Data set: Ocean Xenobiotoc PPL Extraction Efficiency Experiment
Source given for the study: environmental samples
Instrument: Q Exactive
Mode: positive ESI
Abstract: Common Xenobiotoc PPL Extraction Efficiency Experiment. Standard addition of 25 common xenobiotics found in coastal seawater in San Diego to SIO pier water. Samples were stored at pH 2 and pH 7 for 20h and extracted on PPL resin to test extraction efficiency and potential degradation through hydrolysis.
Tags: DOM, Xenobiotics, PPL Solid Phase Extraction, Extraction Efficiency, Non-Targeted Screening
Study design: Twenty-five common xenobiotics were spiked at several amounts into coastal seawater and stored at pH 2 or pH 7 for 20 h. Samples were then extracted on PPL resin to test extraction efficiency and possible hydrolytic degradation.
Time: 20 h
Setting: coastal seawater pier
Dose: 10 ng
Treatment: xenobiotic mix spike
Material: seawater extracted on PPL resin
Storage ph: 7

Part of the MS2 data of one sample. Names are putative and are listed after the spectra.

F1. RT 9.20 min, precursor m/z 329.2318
strong (>30%): 81.0704 [C6H9+] 95.0860 [C7H11+] 265.2160 [C17H29O2+ loss of CH2O2 + H2O] 275.2003 [C18H27O2+ loss of 3 H2O] 293.2109 [C18H29O3+ loss of 2 H2O]
medium (5-30%): 93.0703 [C7H9+] 107.0858 [C8H11+] 109.1015 [C8H13+] 119.0857 [C9H11+] 121.1013 123.1170 [C9H15+] 133.1012 135.1168 [C10H15+] 147.1168 [C11H15+] 229.1951 [C17H25+] 247.2054 [C17H27O+ loss of CH6O4] 257.1898 [C18H25O+ loss of H8O4] 311.2224 [C18H31O4+ loss of H2O]
F2. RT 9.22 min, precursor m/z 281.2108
strong (>30%): 81.0705 [C6H9+] 83.0861 [C6H11+] 93.0703 [C7H9+] 95.0860 [C7H11+] 97.1016 [C7H13+] 105.0702 [C8H9+] 107.0859 [C8H11+] 109.1015 [C8H13+] 119.0857 [C9H11+] 121.1014 123.1170 [C9H15+] 133.1013 135.1169 [C10H15+] 147.1167 [C11H15+] 161.1325 [C12H17+] 263.1646 263.2008 [C17H27O2+ loss of H2O] 281.2113 [precursor]
F3. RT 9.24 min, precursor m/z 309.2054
strong (>30%): 109.1015 [C8H13+] 263.2004 [C17H27O2+ loss of CH2O2] 291.1953 [C18H27O3+ loss of H2O] 309.2023
medium (5-30%): 81.0705 [C6H9+] 93.0703 [C7H9+] 95.0859 [C7H11+] 97.1015 [C7H13+] 107.0859 [C8H11+] 119.0857 [C9H11+] 121.1014 123.0806 [C8H11O+] 125.0962 [C8H13O+] 133.1012 135.1169 [C10H15+] 139.1117 [C9H15O+] 245.1897 [C17H25O+ loss of CH2O2 + H2O] 273.1849 [C18H25O2+ loss of 2 H2O]
F4. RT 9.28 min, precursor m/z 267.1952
strong (>30%): 81.0705 [C6H9+] 95.0859 [C7H11+] 239.2004 [C15H27O2+ loss of CO] 249.1847 [C16H25O2+ loss of H2O] 267.1953 [precursor]
medium (5-30%): 85.0653 [C5H9O+] 93.0703 [C7H9+] 99.0808 [C6H11O+] 107.0858 [C8H11+] 109.1015 [C8H13+] 119.0857 [C9H11+] 121.1013 123.0806 [C8H11O+] 133.1012 137.0961 [C9H13O+] 147.1168 [C11H15+] 151.1117 [C10H15O+] 203.1792 [C15H23+ loss of CH2O2 + H2O]
F5. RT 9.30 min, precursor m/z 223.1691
strong (>30%): 81.0704 [C6H9+] 93.0704 [C7H9+] 95.0860 [C7H11+] 107.0859 [C8H11+] 109.0651 [C7H9O+] 109.1015 [C8H13+] 121.1014 123.0807 [C8H11O+] 135.1169 [C10H15+ loss of C4H8O2] 149.0233 163.1118 [C11H15O+ loss of C3H8O] 177.1637 [C13H21+ loss of CH2O2] 187.1481 [C14H19+ loss of 2 H2O] 205.1586 [C14H21O+ loss of H2O] 223.1687 [precursor]
medium (5-30%): 119.0858 [C9H11+] 145.1011 [C11H13+ loss of C3H10O2] 163.1480 [C12H19+ loss of C2H4O2]
F6. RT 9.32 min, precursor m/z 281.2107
strong (>30%): 81.0705 [C6H9+] 93.0703 [C7H9+] 95.0860 [C7H11+] 107.0859 [C8H11+] 109.1015 [C8H13+] 119.0857 [C9H11+] 121.1013 133.1012 135.1168 [C10H15+] 263.2007 [C17H27O2+ loss of H2O] 281.2113 [precursor]
medium (5-30%): 79.0548 [C6H7+] 83.0861 [C6H11+] 97.0652 [C6H9O+] 105.0702 [C8H9+] 123.0807 [C8H11O+] 147.1168 [C11H15+] 263.1646
F7. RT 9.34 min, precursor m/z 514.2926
strong (>30%): 104.1072 [C5H14NO+] 184.0731 [C5H15NO4P+]
medium (5-30%): 86.0969 [C5H12N+] 124.9998 [C2H6O4P+] 496.2818 [C26H43NO6P+ loss of H2O] 514.2924 [precursor]
F8. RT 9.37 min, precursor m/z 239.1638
strong (>30%): 95.0860 [C7H11+] 119.0857 [C9H11+] 147.1167 [C11H15+ loss of C3H8O3] 161.1324 [C12H17+ loss of C2H6O3] 179.1429 [C12H19O+ loss of C2H4O2] 189.1273 [C13H17O+ loss of CH6O2] 207.1379 [C13H19O2+ loss of CH4O] 221.1535 [C14H21O2+ loss of H2O] 239.1636 [precursor]
medium (5-30%): 81.0704 [C6H9+] 93.0704 [C7H9+] 95.0496 [C6H7O+] 105.0702 [C8H9+] 107.0858 [C8H11+] 109.1014 [C8H13+] 121.1013 123.0806 [C8H11O+] 133.1013

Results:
F1 (329.2318): The ion is C18H33O5+. Likely class: Fatty Acyls. Estimated probability 1.00.
F2 (281.2108): The ion is C17H29O3+.
F3 (309.2054): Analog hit: FA 18:2;O3 | [M+H-2H2O]+ | delta +15.9949 | +O. 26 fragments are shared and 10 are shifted. That gives C18H29O4+. Suggests an extra oxygen (hydroxylated or oxidized form). The scaffold is a hypothesis.
F4 (267.1952): The ion is C16H27O3+.
F5 (223.1691): The ion is C14H23O2+. Estimated probability 1.00.
F6 (281.2107): The ion is C17H29O3+.
F7 (514.2926): lysophosphatidylcholine; LPC 18:5; C26H44NO7P; [M+H]+.
F8 (239.1638): The ion is C14H23O3+.
